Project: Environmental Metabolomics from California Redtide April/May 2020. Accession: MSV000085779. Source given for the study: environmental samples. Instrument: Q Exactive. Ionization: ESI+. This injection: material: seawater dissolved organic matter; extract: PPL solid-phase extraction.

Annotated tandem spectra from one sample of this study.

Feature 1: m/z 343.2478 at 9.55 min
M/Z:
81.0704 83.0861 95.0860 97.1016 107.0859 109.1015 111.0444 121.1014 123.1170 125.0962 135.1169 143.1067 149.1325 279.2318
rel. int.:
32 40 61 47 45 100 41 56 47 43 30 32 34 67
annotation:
[C6H9+] [C6H11+] [C7H11+] [C7H13+] [C8H11+] [C8H13+] [C6H7O2+] - [C9H15+] [C8H13O+] [C10H15+] [C8H15O2+] [C11H17+] [C18H31O2+ (loss of CH2O2 + H2O)]
Assignment: C19H35O5+; most likely C19H34O5 as [M+H]+. No structure assigned. Confidence 0.87.
Possible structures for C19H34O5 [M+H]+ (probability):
- 14% 2,2,14,14-tetramethyl-8-oxopentadecanedioic acid, CC(C)(CCCCCC(=O)CCCCCC(C)(C)C(=O)O)C(=O)O
- 86% not listed

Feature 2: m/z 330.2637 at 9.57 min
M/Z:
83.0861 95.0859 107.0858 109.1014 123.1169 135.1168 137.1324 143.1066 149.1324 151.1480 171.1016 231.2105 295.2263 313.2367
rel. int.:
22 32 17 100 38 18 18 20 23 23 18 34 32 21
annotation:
[C6H11+] [C7H11+] [C8H11+] [C8H13+] [C9H15+] [C10H15+] [C10H17+] [C8H15O2+] [C11H17+] [C11H19+] [C9H15O3+] [C17H27+ (loss of CH9NO4)] - -
Assignment: C18H36NO4+; most likely C18H32O4 as [M+NH4]+. No structure assigned. Confidence 0.98.

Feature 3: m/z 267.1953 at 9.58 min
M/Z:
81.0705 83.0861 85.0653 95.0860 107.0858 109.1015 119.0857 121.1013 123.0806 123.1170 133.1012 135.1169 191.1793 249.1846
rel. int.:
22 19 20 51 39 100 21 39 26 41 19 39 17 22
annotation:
[C6H9+] [C6H11+] [C5H9O+] [C7H11+] [C8H11+] [C8H13+] [C9H11+] - - [C9H15+] - [C10H15+] [C14H23+ (loss of C2H4O3)] -
Assignment: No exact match. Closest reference: 5-hydroxyculmorin, CC1(C)C(O)CCC2(C)C3C(O)CC2(C)C(O)C31 ([M+H-H2O]+ 237.1849), shifted by +30.0106 (+CH2O). Ion formula C16H27O3+. The formula is firmer than the structure.

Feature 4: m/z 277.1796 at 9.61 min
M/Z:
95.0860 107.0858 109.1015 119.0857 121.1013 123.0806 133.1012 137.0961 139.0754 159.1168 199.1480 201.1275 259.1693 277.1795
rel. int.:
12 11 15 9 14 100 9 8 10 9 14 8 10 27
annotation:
[C7H11+] [C8H11+] [C8H13+] [C9H11+] - - - - [C8H11O2+] [C12H15+] [C15H19+ (loss of C2H6O3)] [C14H17O+ (loss of C3H8O2)] [C17H23O2+ (loss of H2O)] [C17H25O3+ (precursor)]
Assignment: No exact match. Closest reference: 1,7,7-Trimethyl-1,2,3,3a,5a,6,7,8-Octahydrocyclopenta[c]pentalene-4-Carboxylic Acid, CC1CCC2C(C(=O)O)=CC3CC(C)(C)CC132 ([M+H]+ 235.1693), shifted by +42.0106 (+C2H2O). So [M+H]+ of C17H24O3. The link is tentative.

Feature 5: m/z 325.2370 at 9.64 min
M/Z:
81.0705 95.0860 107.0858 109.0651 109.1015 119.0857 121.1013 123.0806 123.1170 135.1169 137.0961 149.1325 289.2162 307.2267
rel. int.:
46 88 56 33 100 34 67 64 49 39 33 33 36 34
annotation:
[C6H9+] [C7H11+] [C8H11+] [C7H9O+] [C8H13+] [C9H11+] - - [C9H15+] [C10H15+] - [C11H17+] [C19H29O2+ (loss of 2 H2O)] [C19H31O3+ (loss of H2O)]
Assignment: Composition C19H33O4+; not identified further. Confidence 1.00.

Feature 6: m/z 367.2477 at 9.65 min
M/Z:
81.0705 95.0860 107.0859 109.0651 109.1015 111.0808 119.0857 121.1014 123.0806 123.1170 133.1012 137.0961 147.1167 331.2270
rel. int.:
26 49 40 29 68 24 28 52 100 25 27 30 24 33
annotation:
[C6H9+] [C7H11+] [C8H11+] [C7H9O+] [C8H13+] - [C9H11+] - - [C9H15+] - - [C11H15+] [C21H31O3+ (loss of 2 H2O)]
Assignment: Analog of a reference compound (CC1=C(CCC(C)CC(=O)O)C2(C)CCCC(C)(C)C2C(=O)C1); mass difference +46.0055, +CH2O2. So [M+H]+ of C21H34O5. The link is tentative.

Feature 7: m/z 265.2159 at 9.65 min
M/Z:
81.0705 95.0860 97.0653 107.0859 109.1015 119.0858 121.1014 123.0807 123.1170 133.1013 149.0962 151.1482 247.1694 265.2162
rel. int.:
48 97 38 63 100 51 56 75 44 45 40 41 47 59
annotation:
[C6H9+] [C7H11+] [C6H9O+] [C8H11+] [C8H13+] [C9H11+] - - [C9H15+] - [C10H13O+] [C11H19+] - [C17H29O2+ (precursor)]
Assignment: Composition C17H29O2+; not identified further. Confidence 0.99.

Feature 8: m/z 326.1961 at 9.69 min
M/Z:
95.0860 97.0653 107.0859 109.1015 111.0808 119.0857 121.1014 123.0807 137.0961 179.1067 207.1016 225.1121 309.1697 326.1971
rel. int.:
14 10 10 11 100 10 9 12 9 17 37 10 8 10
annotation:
[C7H11+] [C6H9O+] [C8H11+] [C8H13+] [C7H11O+] [C9H11+] - - - [C11H15O2+] [C12H15O3+] [C12H17O4+] [C17H25O5+ (loss of NH3)] [C17H28NO5+ (precursor)]
Assignment: Ion formula probably C17H28NO5+. Confidence 0.88.

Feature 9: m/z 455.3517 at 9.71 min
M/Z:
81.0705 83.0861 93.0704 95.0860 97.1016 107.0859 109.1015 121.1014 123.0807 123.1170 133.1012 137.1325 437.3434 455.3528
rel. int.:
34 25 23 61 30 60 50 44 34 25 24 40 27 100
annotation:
[C6H9+] [C6H11+] [C7H9+] [C7H11+] [C7H13+] [C8H11+] [C8H13+] - - [C9H15+] - [C10H17+] [C30H45O2+ (loss of H2O)] [C30H47O3+ (precursor)]
Assignment: Composition C30H47O3+; not identified further. Confidence 1.00.

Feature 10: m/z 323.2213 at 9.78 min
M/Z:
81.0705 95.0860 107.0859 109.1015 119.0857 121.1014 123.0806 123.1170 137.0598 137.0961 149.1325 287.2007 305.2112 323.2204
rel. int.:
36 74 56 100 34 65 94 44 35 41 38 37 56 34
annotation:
[C6H9+] [C7H11+] [C8H11+] [C8H13+] [C9H11+] - - [C9H15+] [C8H9O2+] - [C11H17+] [C19H27O2+ (loss of 2 H2O)] [C19H29O3+ (loss of H2O)] [C19H31O4+ (precursor)]
Assignment: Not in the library, but it fragments like 6-Oxocativic acid (CC1=CC(=O)C2C(C)(C)CCCC2(C)C1CCC(C)CC(=O)O) offset by +1.9793 = +O -CH2. Ion C19H31O4+, neutral C19H30O4. The link is tentative.

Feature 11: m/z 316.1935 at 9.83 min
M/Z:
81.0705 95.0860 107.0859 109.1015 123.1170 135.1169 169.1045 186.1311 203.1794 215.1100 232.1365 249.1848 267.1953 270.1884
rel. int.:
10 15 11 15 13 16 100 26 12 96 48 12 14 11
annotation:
[C6H9+] [C7H11+] [C8H11+] [C8H13+] [C9H15+] [C10H15+] [C10H17S+] [C10H20NS+] [C15H23+] [C11H19O2S+] [C11H22NO2S+ (loss of C5H8O)] [C16H25O2+ (loss of H5NOS)] [C16H27O3+ (loss of H3NS)] -
Assignment: C16H30NO3S+; most likely C16H29NO3S as [M+H]+. No structure assigned. Confidence 0.85.

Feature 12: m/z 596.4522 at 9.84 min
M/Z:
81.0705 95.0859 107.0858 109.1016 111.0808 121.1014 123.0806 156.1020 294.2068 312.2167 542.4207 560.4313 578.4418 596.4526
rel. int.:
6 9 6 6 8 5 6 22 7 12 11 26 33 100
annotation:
[C6H9+] [C7H11+] [C8H11+] [C8H13+] [C7H11O+] - - [C8H14NO2+] [C17H28NO3+] - [C34H56NO4+ (loss of 3 H2O)] [C34H58NO5+ (loss of 2 H2O)] [C34H60NO6+ (loss of H2O)] [C34H62NO7+ (precursor)]
Assignment: Composition C34H62NO7+; not identified further. Confidence 0.99.

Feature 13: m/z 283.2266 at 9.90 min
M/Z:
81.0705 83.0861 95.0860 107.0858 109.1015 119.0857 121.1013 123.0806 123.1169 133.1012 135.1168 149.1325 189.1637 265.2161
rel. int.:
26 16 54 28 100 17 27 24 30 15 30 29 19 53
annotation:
[C6H9+] [C6H11+] [C7H11+] [C8H11+] [C8H13+] [C9H11+] - - [C9H15+] - [C10H15+] [C11H17+] [C14H21+ (loss of C3H10O3)] [C17H29O2+ (loss of H2O)]
Assignment: Composition C17H31O3+; not identified further. Confidence 0.99.

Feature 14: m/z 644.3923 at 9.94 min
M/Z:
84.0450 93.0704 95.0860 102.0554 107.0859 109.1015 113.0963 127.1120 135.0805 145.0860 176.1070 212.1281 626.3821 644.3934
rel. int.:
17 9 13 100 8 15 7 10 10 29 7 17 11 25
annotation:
[C4H6NO+] [C7H9+] [C7H11+] [C4H8NO2+] [C8H11+] [C8H13+] [C7H13O+] [C8H15O+] - - [C11H14NO+] [C11H18NO3+] [C33H57NO8P+ (loss of H2O)] [C33H59NO9P+ (precursor)]
Assignment: C33H59NO9P+ fits the precursor and fragments; [M+H]+ of C33H58NO9P. Structure not assigned.

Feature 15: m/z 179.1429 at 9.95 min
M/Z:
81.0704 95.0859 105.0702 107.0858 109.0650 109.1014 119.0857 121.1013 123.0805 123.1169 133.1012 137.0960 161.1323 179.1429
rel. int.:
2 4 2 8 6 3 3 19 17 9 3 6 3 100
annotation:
[C6H9+ (loss of C6H10O)] [C7H11+ (loss of C5H8O)] [C8H9+ (loss of C4H10O)] [C8H11+ (loss of C4H8O)] [C7H9O+ (loss of C5H10)] [C8H13+ (loss of C4H6O)] [C9H11+ (loss of C3H8O)] - - [C9H15+ (loss of C3H4O)] - - [C12H17+ (loss of H2O)] [C12H19O+ (precursor)]
Assignment: Composition C12H19O+; not identified further. Confidence 1.00.

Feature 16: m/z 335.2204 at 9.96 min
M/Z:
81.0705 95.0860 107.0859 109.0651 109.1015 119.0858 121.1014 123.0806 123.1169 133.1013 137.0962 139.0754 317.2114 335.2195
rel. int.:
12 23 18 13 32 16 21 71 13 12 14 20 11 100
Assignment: Unassigned.

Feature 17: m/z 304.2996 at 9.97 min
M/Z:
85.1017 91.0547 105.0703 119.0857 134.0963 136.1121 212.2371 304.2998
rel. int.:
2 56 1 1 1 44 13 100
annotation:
- [C7H7+] - - - [C9H14N+] [C14H30N+ (loss of C7H8)] [C21H38N+ (precursor)]
Assignment: C21H38N+; most likely C21H38N as [M]+. No structure assigned. Class: Benzene and substituted derivatives. Confidence 0.90.
Possible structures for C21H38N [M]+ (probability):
- 30% Benzododecinium, CCCCCCCCCCCC[N+](C)(C)Cc1ccccc1
- 5% benzyl-dodecan-2-yl-dimethylazanium, CCCCCCCCCCC(C)[N+](C)(C)Cc1ccccc1
- 65% not listed

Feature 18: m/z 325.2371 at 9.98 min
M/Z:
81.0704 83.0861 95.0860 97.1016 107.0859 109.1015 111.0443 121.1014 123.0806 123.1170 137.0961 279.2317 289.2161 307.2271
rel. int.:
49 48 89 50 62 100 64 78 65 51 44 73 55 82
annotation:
[C6H9+] [C6H11+] [C7H11+] [C7H13+] [C8H11+] [C8H13+] - - - [C9H15+] - - [C19H29O2+ (loss of 2 H2O)] [C19H31O3+ (loss of H2O)]
Assignment: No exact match. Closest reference: FA 18:2;O3 ([M+H-H2O]+ 311.2217), shifted by +14.0157 (+CH2). That gives C19H33O4+. The link is tentative.

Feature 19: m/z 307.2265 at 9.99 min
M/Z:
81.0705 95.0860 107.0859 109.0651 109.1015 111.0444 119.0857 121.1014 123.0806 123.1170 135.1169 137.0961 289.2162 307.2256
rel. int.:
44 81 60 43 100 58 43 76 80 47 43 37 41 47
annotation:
[C6H9+] [C7H11+] [C8H11+] [C7H9O+] [C8H13+] - [C9H11+] - - [C9H15+] [C10H15+] - [C19H29O2+ (loss of H2O)] [C19H31O3+ (precursor)]
Assignment: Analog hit: FA 18:3;O2 | [M+H-H2O]+ | delta +14.0157 | +CH2. That gives C19H31O3+. Probably one more CH2 (methylated form or homolog); the site is not known. The link is tentative. Possibly an in-source product of 18.

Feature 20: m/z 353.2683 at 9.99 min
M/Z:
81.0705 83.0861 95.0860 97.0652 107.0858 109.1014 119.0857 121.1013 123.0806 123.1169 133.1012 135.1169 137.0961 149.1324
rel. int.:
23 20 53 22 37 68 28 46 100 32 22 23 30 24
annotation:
[C6H9+] [C6H11+] [C7H11+] [C6H9O+] [C8H11+] [C8H13+] [C9H11+] - - [C9H15+] - [C10H15+] - [C11H17+]
Assignment: C21H37O4+; most likely C21H36O4 as [M+H]+. No structure assigned. Confidence 0.75.

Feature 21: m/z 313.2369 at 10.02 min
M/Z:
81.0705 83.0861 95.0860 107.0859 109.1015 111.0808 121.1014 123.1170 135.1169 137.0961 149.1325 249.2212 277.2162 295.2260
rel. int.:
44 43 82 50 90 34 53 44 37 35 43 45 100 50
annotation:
[C6H9+] [C6H11+] [C7H11+] [C8H11+] [C8H13+] [C7H11O+] - [C9H15+] [C10H15+] - [C11H17+] - [C18H29O2+ (loss of 2 H2O)] -
Assignment: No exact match. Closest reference: FA 18:2;O3 ([M+H-H2O]+ 311.2217), shifted by +2.0157 (+H2). That gives C18H33O4+. Suggests two more hydrogens (a reduced form). The link is tentative.

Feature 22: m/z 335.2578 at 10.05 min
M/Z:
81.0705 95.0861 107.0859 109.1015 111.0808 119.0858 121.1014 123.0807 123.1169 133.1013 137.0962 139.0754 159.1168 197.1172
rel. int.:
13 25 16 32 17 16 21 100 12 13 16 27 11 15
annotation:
[C6H9+] [C7H11+] [C8H11+] [C8H13+] [C7H11O+] [C9H11+] - - [C9H15+] - - [C8H11O2+] [C12H15+] [C11H17O3+]
Assignment: Composition C21H35O3+; not identified further. Confidence 0.98.

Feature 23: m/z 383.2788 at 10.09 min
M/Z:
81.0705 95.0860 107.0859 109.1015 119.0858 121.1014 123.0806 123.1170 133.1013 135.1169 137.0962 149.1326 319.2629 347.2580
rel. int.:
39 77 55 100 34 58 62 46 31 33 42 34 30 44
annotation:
[C6H9+] [C7H11+] [C8H11+] [C8H13+] [C9H11+] - - [C9H15+] - [C10H15+] - [C11H17+] - [C22H35O3+ (loss of 2 H2O)]
Assignment: C22H39O5+; most likely C22H38O5 as [M+H]+. No structure assigned. Confidence 0.87.

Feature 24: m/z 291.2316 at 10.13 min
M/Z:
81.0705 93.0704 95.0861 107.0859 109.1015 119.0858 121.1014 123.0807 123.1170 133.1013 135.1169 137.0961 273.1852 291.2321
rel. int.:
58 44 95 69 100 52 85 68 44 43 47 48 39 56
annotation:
[C6H9+] [C7H9+] [C7H11+] [C8H11+] [C8H13+] [C9H11+] - - [C9H15+] - [C10H15+] - - [C19H31O2+ (precursor)]
Assignment: Composition C19H31O2+; not identified further. Confidence 1.00.

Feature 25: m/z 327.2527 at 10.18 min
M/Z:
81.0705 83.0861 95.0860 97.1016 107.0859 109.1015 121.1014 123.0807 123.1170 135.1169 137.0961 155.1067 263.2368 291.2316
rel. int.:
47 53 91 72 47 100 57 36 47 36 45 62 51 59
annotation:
[C6H9+] [C6H11+] [C7H11+] [C7H13+] [C8H11+] [C8H13+] - - [C9H15+] [C10H15+] - [C9H15O2+] [C18H31O+ (loss of CH2O2 + H2O)] -
Assignment: Level 3: related to FA 18:2, with +CH2O2 (+46.0055 Da). Ion C19H35O4+, neutral C19H34O4. Treat the relationship as a lead only.

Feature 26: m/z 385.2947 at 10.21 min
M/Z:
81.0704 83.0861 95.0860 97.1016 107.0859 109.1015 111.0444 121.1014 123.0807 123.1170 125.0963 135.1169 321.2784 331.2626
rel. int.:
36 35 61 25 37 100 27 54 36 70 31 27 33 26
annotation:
[C6H9+] [C6H11+] [C7H11+] [C7H13+] [C8H11+] [C8H13+] [C6H7O2+] - - [C9H15+] [C8H13O+] [C10H15+] - -
Assignment: C22H41O5+; most likely C22H40O5 as [M+H]+. No structure assigned. Confidence 0.87.

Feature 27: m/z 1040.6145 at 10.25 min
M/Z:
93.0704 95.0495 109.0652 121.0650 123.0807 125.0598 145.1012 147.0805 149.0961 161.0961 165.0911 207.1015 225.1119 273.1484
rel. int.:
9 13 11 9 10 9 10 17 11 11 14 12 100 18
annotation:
[C7H9+] [C6H7O+] [C7H9O+] [C8H9O+] - [C7H9O2+] - [C10H11O+] [C10H13O+] [C11H13O+] [C10H13O2+] [C12H15O3+] [C12H17O4+] [C17H21O3+]
Assignment: C54H90NO18+; most likely C54H86O18 as [M+NH4]+. No structure assigned. Confidence 0.94.

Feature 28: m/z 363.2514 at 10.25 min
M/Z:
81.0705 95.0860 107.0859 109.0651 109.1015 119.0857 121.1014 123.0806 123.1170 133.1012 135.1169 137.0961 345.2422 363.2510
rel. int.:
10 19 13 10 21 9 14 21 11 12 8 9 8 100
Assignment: No annotation.

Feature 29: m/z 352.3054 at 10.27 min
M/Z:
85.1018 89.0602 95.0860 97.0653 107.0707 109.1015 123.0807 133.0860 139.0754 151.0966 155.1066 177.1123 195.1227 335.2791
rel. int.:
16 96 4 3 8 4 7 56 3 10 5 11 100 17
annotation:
[C6H13+] - - - [C4H11O3+] - - - - [C6H15O4+] [C9H15O2+] - [C8H19O5+] -
Assignment: C18H42NO5+; most likely C18H38O5 as [M+NH4]+. No structure assigned. Class: Organooxygen compounds. Confidence 0.97.
Possible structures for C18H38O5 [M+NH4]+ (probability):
- 37% 2-[2-[2-(2-decoxyethoxy)ethoxy]ethoxy]ethanol, CCCCCCCCCCOCCOCCOCCOCCO
- 5% 2-[2-[2-[2-(8-methylnonoxy)ethoxy]ethoxy]ethoxy]ethanol, CC(C)CCCCCCCOCCOCCOCCOCCO
- 58% not listed

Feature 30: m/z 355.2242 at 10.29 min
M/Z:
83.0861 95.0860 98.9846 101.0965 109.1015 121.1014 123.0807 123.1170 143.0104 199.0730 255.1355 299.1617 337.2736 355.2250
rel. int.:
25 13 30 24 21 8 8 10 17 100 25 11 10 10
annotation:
[C6H11+] [C7H11+] [H4O4P+] [C6H13O+] [C8H13+] - - [C9H15+] [C2H8O5P+] [C6H16O5P+] [C10H24O5P+] [C12H28O6P+ (loss of C4H8)] - [C16H36O6P+ (precursor)]
Assignment: C16H36O6P+; most likely C16H35O6P as [M+H]+. No structure assigned. Class: Organic phosphoric acids and derivatives. Confidence 0.96.
Possible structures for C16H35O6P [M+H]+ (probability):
- 22% CCCCOCCOP(=O)(OCCCC)OCCOCCCC (in silico)
- 78% not listed

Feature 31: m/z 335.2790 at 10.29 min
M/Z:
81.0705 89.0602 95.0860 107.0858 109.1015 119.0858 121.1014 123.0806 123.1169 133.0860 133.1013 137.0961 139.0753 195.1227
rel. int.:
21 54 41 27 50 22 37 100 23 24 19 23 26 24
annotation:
[C6H9+] - [C7H11+] [C8H11+] [C8H13+] [C9H11+] - - [C9H15+] - - - [C8H11O2+] [C8H19O5+]
Assignment: C18H39O5+; most likely C18H38O5 as [M+H]+. No structure assigned. Class: Organooxygen compounds. Confidence 0.94.
Possible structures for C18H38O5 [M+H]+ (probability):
- 28% 2-[2-[2-(2-decoxyethoxy)ethoxy]ethoxy]ethanol, CCCCCCCCCCOCCOCCOCCOCCO
- 72% not listed

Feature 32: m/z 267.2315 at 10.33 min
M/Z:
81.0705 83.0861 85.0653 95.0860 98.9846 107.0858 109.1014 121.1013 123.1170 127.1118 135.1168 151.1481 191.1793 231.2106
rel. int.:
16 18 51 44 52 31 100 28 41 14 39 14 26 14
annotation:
[C6H9+] [C6H11+] [C5H9O+] [C7H11+] - [C8H11+] [C8H13+] - [C9H15+] [C8H15O+] [C10H15+] [C11H19+] [C14H23+ (loss of C3H8O2)] [C17H27+ (loss of 2 H2O)]
Assignment: Composition C17H31O2+; not identified further. Confidence 0.99.

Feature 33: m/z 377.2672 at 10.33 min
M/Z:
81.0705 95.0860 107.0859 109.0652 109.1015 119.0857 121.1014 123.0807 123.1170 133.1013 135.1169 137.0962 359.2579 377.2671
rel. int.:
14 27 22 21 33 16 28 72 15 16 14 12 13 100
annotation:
[C6H9+] [C7H11+] [C8H11+] [C7H9O+] [C8H13+] [C9H11+] - - [C9H15+] - [C10H15+] - - [C23H37O4+ (precursor)]
Assignment: Level 3: related to the [M+H]+ ion of 5-(1,2,4a,5-tetramethyl-7-oxo-3,4,8,8a-tetrahydro-2H-naphthalen-1-yl)-3-methylpentanoic acid, CC1=CC(=O)CC2C1(C)CCC(C)C2(C)CCC(C)CC(=O)O, with +C3H4O (+56.0262 Da). Likely C23H36O4, observed as [M+H]+. The formula is firmer than the structure.
